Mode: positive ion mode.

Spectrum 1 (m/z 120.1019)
56.0500:17[C3H6N+ loss of C2H8O2] 60.0448:4[C2H6NO+ loss of C3H8O] 74.0603:35[C3H8NO+ loss of C2H6O] 102.0550:10 102.0914:64[C5H12NO+ loss of H2O] 120.1019:100[C5H14NO2+ precursor]
Call: Ion formula C5H14NO2+; adduct and structure open. Estimated probability 0.99. RT = 0.2 min

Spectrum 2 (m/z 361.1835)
60.0448:5[C2H6NO+] 70.0654:22[C4H8N+] 100.0506:14[C3H6N3O+] 112.0393:6[C5H6NO2+] 112.0869:14[C5H10N3+] 115.0866:10[C5H11N2O+] 116.0706:15[C5H10NO2+] 158.0925:35[C6H12N3O2+] 172.1081:7[C7H14N3O2+] 175.1190:22[C6H15N4O2+] 198.0874:5[C8H12N3O3+] 215.1142:17[C8H15N4O3+] 343.1722:6[C13H23N6O5+ loss of H2O] 361.1831:100[C13H25N6O6+ precursor]
Call: Likely formula C13H24N6O6 ([M+H]+, ion C13H25N6O6+). Estimated probability 0.93. RT = 0.3 min

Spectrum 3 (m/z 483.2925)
70.0655:100[C4H8N+] 84.0810:39[C5H10N+] 110.0714:21[C5H8N3+] 112.0506:12[C4H6N3O+] 129.1023:49[C6H13N2O+] 130.0865:18[C6H12NO2+] 141.1023:55[C7H13N2O+] 147.1128:37[C6H15N2O2+] 169.0973:59[C8H13N2O2+] 177.0333:13 226.1557:25[C11H20N3O2+] 244.1658:89[C11H22N3O3+] 315.2018:13[C14H27N4O4+] 483.2951:64[C22H39N6O6+ precursor]
Call: Likely formula C22H38N6O6 ([M+H]+, ion C22H39N6O6+). Estimated probability 0.97. RT = 0.3 min.
Ranked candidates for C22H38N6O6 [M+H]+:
CC(N)C(=O)N1CCCC1C(=O)NC(C)C(=O)N1CCCC1C(=O)NC(CCCCN)C(=O)O (in silico) (22%)
none of these (78%)

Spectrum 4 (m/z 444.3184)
70.0655:100[C4H8N+] 72.0811:91[C4H10N+] 84.0810:59[C5H10N+] 86.0965:36[C5H12N+] 129.1023:90[C6H13N2O+] 130.0864:30[C6H12NO2+] 137.0459:48[C5H5N4O+] 147.1129:67[C6H15N2O2+] 171.1493:57[C9H19N2O+] 173.1287:27[C8H17N2O2+] 199.1442:46[C10H19N2O2+] 244.1657:58[C11H22N3O3+] 246.1812:37[C11H24N3O3+] 444.3188:38[C21H42N5O5+ precursor]
Call: Likely formula C21H41N5O5 ([M+H]+, ion C21H42N5O5+). Estimated probability 0.97. RT = 0.4 min.
Ranked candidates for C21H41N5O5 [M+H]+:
CC(C)C(N)C(=O)NC(C(=O)NC(C(=O)NC(CCCCN)C(=O)O)C(C)C)C(C)C (in silico) (16%)
none of these (84%)

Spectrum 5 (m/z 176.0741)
55.0547:7[C4H7+] 58.9955:9[C2H3S+] 72.0811:48 74.0061:6[C2H4NS+] 86.9900:11[C3H3OS+ loss of C4H11NO] 87.0264:100[C4H7S+ loss of C3H7NO2] 105.0005:9 113.0420:5[C6H9S+ loss of CH5NO2] 130.0685:10[C6H12NS+ loss of CH2O2] 159.0476:49[C7H11O2S+ loss of NH3] 176.0740:21[C7H14NO2S+ precursor]
Call: Level 3: related to the [M+H]+ ion of S-allyl-L-cysteine, C=CCSCC(N)C(=O)O, with +CH2 (+14.0157 Da). Formula C7H13NO2S, [M+H]+. Treat the relationship as a lead only. RT = 0.6 min

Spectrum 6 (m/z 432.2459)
70.0655:63[C4H8N+] 72.0811:26[C4H10N+] 84.0446:25[C4H6NO+] 84.0809:19[C5H10N+] 86.0966:100[C5H12N+] 110.0714:17[C5H8N3+] 120.0657:25[C4H10NO3+] 173.0922:27[C7H13N2O3+] 196.1447:42[C10H18N3O+] 197.1288:38[C10H17N2O2+] 214.1551:31[C10H20N3O2+] 215.1392:21[C10H19N2O3+] 224.1399:19[C11H18N3O2+] 242.1501:20[C11H20N3O3+]
Call: Likely formula C18H33N5O7 ([M+H]+, ion C18H34N5O7+). Estimated probability 0.99. RT = 0.6 min.
Ranked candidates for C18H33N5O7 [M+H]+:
CC(C)CC(NC(=O)C(N)CCC(N)=O)C(=O)NC(C)C(=O)NC(C(=O)O)C(C)O (in silico) (14%)
CCC(C)C(NC(=O)C(N)CCC(N)=O)C(=O)NC(C)C(=O)NC(C(=O)O)C(C)O (in silico) (4%)
none of these (82%)

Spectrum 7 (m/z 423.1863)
60.0449:11[C2H6NO+] 70.0655:100[C4H8N+] 72.0810:17[C4H10N+] 84.0444:14[C4H6NO+] 84.0809:29[C5H10N+] 86.0965:23[C5H12N+] 120.0807:34[C8H10N+] 127.0866:71[C6H11N2O+] 129.1023:26[C6H13N2O+] 136.0758:12[C8H10NO+] 155.0817:45[C7H11N2O2+] 173.1286:15[C8H17N2O2+] 242.1129:20[C10H16N3O4+] 251.1029:17[C12H15N2O4+]
Call: Likely formula C19H26N4O7 ([M+H]+, ion C19H27N4O7+). Estimated probability 0.98. RT = 0.7 min.
Ranked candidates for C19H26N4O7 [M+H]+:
NCC(=O)N1CCCC1C(=O)NC(CO)C(=O)NC(Cc1ccc(O)cc1)C(=O)O (in silico) (13%)
NCC(=O)N1CCCC1C(=O)NC(Cc1ccc(O)cc1)C(=O)NC(CO)C(=O)O (in silico) (3%)
O=C(CNC(=O)C1CCCN1)NC(CO)C(=O)NC(Cc1ccc(O)cc1)C(=O)O (in silico) (3%)
none of these (81%)

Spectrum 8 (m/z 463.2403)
60.0450:15[C2H6NO+] 70.0654:87[C4H8N+] 72.0811:39[C4H10N+] 74.0603:24[C3H8NO+] 84.0445:22[C4H6NO+] 84.0808:33[C5H10N+] 86.0966:100[C5H12N+] 102.0552:18[C4H8NO2+] 110.0713:17[C5H8N3+] 120.0810:13[C8H10N+] 129.1022:36[C6H13N2O+] 187.1446:14[C9H19N2O2+] 203.1026:36[C8H15N2O4+] 231.0979:45[C9H15N2O5+]
Call: Likely formula C19H34N4O9 ([M+H]+, ion C19H35N4O9+). Estimated probability 0.94. RT = 0.8 min.
Ranked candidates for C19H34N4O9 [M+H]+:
CC(C)CC(NC(=O)C(N)C(C)O)C(=O)NC(CCC(=O)O)C(=O)NC(C(=O)O)C(C)O (in silico) (8%)
CCC(C)C(NC(=O)C(N)C(C)O)C(=O)NC(CCC(=O)O)C(=O)NC(C(=O)O)C(C)O (in silico) (6%)
none of these (86%)

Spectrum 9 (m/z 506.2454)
70.0654:67[C4H8N+] 74.0603:88[C3H8NO+] 84.0446:57[C4H6NO+] 84.0810:31[C5H10N+] 86.0965:100[C5H12N+] 129.1022:30[C6H13N2O+] 132.1019:31[C6H14NO2+] 159.0766:31[C6H11N2O3+] 171.0761:42[C7H11N2O3+] 189.0875:36[C7H13N2O4+] 199.0712:32[C8H11N2O4+] 217.0817:74[C8H13N2O5+] 242.1133:38[C10H16N3O4+] 330.1662:36[C14H24N3O6+]
Call: Likely formula C20H35N5O10 ([M+H]+, ion C20H36N5O10+). Estimated probability 0.96. RT = 1.2 min

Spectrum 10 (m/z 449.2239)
70.0655:33[C4H8N+] 74.0603:23[C3H8NO+] 84.0445:38[C4H6NO+] 86.0965:69[C5H12N+] 102.0550:65[C4H8NO2+] 116.0706:40[C5H10NO2+] 132.1019:42[C6H14NO2+] 143.0816:34[C6H11N2O2+] 161.0925:24[C6H13N2O3+] 171.0767:78[C7H11N2O3+] 189.0871:28[C7H13N2O4+] 197.1285:44[C10H17N2O2+] 243.1341:100[C11H19N2O4+] 300.1187:37[C12H18N3O6+]
Call: Likely formula C18H32N4O9 ([M+H]+, ion C18H33N4O9+). Estimated probability 0.96. RT = 1.2 min.
Ranked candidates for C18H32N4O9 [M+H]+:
CC(C)CC(NC(=O)C(CCC(=O)O)NC(=O)C(NC(=O)C(N)CO)C(C)O)C(=O)O (in silico) (12%)
CCC(C)C(NC(=O)C(CCC(=O)O)NC(=O)C(NC(=O)C(N)CO)C(C)O)C(=O)O (in silico) (3%)
none of these (85%)

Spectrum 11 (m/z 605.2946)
70.0655:100[C4H8N+] 84.0444:10[C4H6NO+] 84.0812:7[C5H10N+] 86.0966:7[C5H12N+] 101.0710:7[C4H9N2O+] 102.0551:5[C4H8NO2+] 115.0868:42[C5H11N2O+] 129.1020:8[C6H13N2O+] 130.0500:7[C5H8NO3+] 192.1011:5 198.1239:20[C9H16N3O2+] 226.1190:99[C10H16N3O3+] 341.1823:38 489.9757:5
Call: Likely formula C28H40N6O9 ([M+H]+, ion C28H41N6O9+). Class: Polypeptides. Estimated probability 0.98. RT = 1.8 min.
Ranked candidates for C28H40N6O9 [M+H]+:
CC(O)C(N)C(=O)NC(Cc1ccc(O)cc1)C(=O)N1CCCC1C(=O)NC(CCC(N)=O)C(=O)N1CCCC1C(=O)O (in silico) (8%)
CC(O)C(NC(=O)C(N)Cc1ccc(O)cc1)C(=O)N1CCCC1C(=O)NC(CCC(N)=O)C(=O)N1CCCC1C(=O)O (in silico) (4%)
none of these (88%)

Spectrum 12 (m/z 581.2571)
70.0656:29[C4H8N+] 74.0605:18[C3H8NO+] 84.0447:29[C4H6NO+] 90.0552:23[C3H8NO2+] 102.0552:37[C4H8NO2+] 120.0810:100[C8H10N+] 129.1025:19[C6H13N2O+] 141.0661:19[C6H9N2O2+] 145.0974:41[C6H13N2O2+] 173.0919:39[C7H13N2O3+] 198.0878:21[C8H12N3O3+] 201.0870:47[C8H13N2O4+] 205.0969:42[C11H13N2O2+] 231.0986:20
Call: Likely formula C25H36N6O10 ([M+H]+, ion C25H37N6O10+). Estimated probability 0.94. RT = 1.8 min

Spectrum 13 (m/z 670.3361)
70.0655:54[C4H8N+] 72.0810:22[C4H10N+] 84.0446:13[C4H6NO+] 84.0811:16[C5H10N+] 86.0965:16[C5H12N+] 101.0710:9[C4H9N2O+] 110.0714:100[C5H8N3+] 129.1023:18[C6H13N2O+] 155.0928:41[C6H11N4O+] 249.0986:17[C11H13N4O3+] 266.1245:25 285.1560:13 422.2161:9 670.3312:11[C28H48N9O8S+ precursor]
Call: Likely formula C28H47N9O8S ([M+H]+, ion C28H48N9O8S+). Estimated probability 0.91. RT = 2.1 min.
Ranked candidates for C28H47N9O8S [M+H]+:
CSCCC(NC(=O)C(NC(=O)CNC(=O)C(CCC(N)=O)NC(=O)C(N)Cc1cnc[nH]1)C(C)C)C(=O)NC(C(=O)O)C(C)C (in silico) (18%)
none of these (82%)

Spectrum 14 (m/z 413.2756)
70.0655:97[C4H8N+] 72.0811:44[C4H10N+] 84.0444:14[C4H6NO+] 84.0809:23[C5H10N+] 86.0965:100[C5H12N+] 110.0710:17[C5H8N3+] 116.0708:17[C5H10NO2+] 120.0809:27[C8H10N+] 129.1023:23[C6H13N2O+] 141.1023:10[C7H13N2O+] 169.0976:16[C8H13N2O2+] 185.1286:9[C9H17N2O2+] 229.1548:15[C11H21N2O3+] 300.1915:10[C14H26N3O4+]
Call: Likely formula C20H36N4O5 ([M+H]+, ion C20H37N4O5+). Class: Polypeptides. Estimated probability 0.96. RT = 3.0 min

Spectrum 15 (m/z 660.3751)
70.0654:80[C4H8N+] 72.0810:40[C4H10N+] 84.0446:18[C4H6NO+] 84.0809:22[C5H10N+] 86.0965:100[C5H12N+] 101.0711:8[C4H9N2O+] 104.0528:8 110.0715:12[C5H8N3+] 120.0807:23[C8H10N+] 129.1024:22[C6H13N2O+] 136.0757:23[C8H10NO+] 143.1183:10[C7H15N2O+] 169.1329:9[C9H17N2O+] 242.1503:9[C11H20N3O3+]
Call: Ion formula C32H50N7O8+; adduct and structure open. Estimated probability 0.91. RT = 3.3 min

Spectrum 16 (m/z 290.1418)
86.0964:16[C5H12N+] 93.0699:15[C7H9+] 109.1010:8[C8H13+] 132.0116:17[C4H6NO2S+] 135.0808:17[C9H11O+] 154.1228:14[C9H16NO+] 169.0685:15[C9H13OS+] 186.1492:17[C10H20NO2+] 212.1101:23[C11H18NOS+ loss of C2H6O3] 230.1211:8[C11H20NO2S+ loss of C2H4O2] 244.1367:7[C12H22NO2S+ loss of CH2O2] 258.1159:8[C12H20NO3S+ loss of CH4O] 273.1144:23[C13H21O4S+ loss of NH3] 290.1414:100[C13H24NO4S+ precursor]
Call: Likely formula C13H23NO4S ([M+H]+, ion C13H24NO4S+). Estimated probability 0.92. RT = 3.4 min.
Ranked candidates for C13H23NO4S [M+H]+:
COC(=O)CCCCCCCC1NC(C(=O)O)CS1 (in silico) (19%)
none of these (81%)

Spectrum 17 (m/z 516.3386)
70.0655:25[C4H8N+] 72.0811:13[C4H10N+] 74.0603:9[C3H8NO+] 84.0810:10[C5H10N+] 86.0966:100[C5H12N+] 120.0806:11[C8H10N+] 126.0221:14 129.1025:9[C6H13N2O+] 143.1177:22[C7H15N2O+] 171.1130:17[C8H15N2O2+] 187.1444:11[C9H19N2O2+] 215.1395:18[C10H19N2O3+] 233.1499:12[C10H21N2O4+] 284.1964:7[C14H26N3O3+]
Call: Likely formula C24H45N5O7 ([M+H]+, ion C24H46N5O7+). Estimated probability 0.96. RT = 3.5 min

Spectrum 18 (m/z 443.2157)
70.0655:29[C4H8N+] 72.0811:20[C4H10N+] 86.0966:46[C5H12N+] 120.0805:10[C8H10N+] 145.0282:22[C9H5O2+] 148.1117:23[C10H14N+] 177.0547:100[C10H9O3+] 235.1444:7[C13H19N2O2+] 250.1440:12[C14H20NO3+] 267.1701:37[C14H23N2O3+]
Call: Ion formula C24H31N2O6+; adduct and structure open. Estimated probability 0.98. RT = 3.6 min

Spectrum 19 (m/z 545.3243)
86.0966:6 126.0220:100[C2H8NO3S+] 147.1171:4[C11H15+] 159.1170:9[C12H15+] 161.1328:9[C12H17+] 199.1478:5[C15H19+] 208.0639:5[C7H14NO4S+] 319.2419:8 337.2527:19 355.2633:9[C24H35O2+] 462.2676:20 480.2783:27
Call: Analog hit: taurohyocholic acid | CC(CCC(=O)NCCS(=O)(=O)O)C1CCC2C3C(O)C(O)C4CC(O)CCC4(C)C3CCC12C | [M+NH4]+ | delta +12.0000 | +C. That gives C27H45NO7S ([M+NH4]+). The formula is firmer than the structure. RT = 3.8 min

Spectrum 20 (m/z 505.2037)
86.0966:7 148.0043:11 329.1723:100[C18H26NaO4+] 505.2043:40[C24H34NaO10+ precursor]
Call: Likely formula C24H34O10 ([M+Na]+, ion C24H34NaO10+). Estimated probability 0.95. RT = 4.3 min
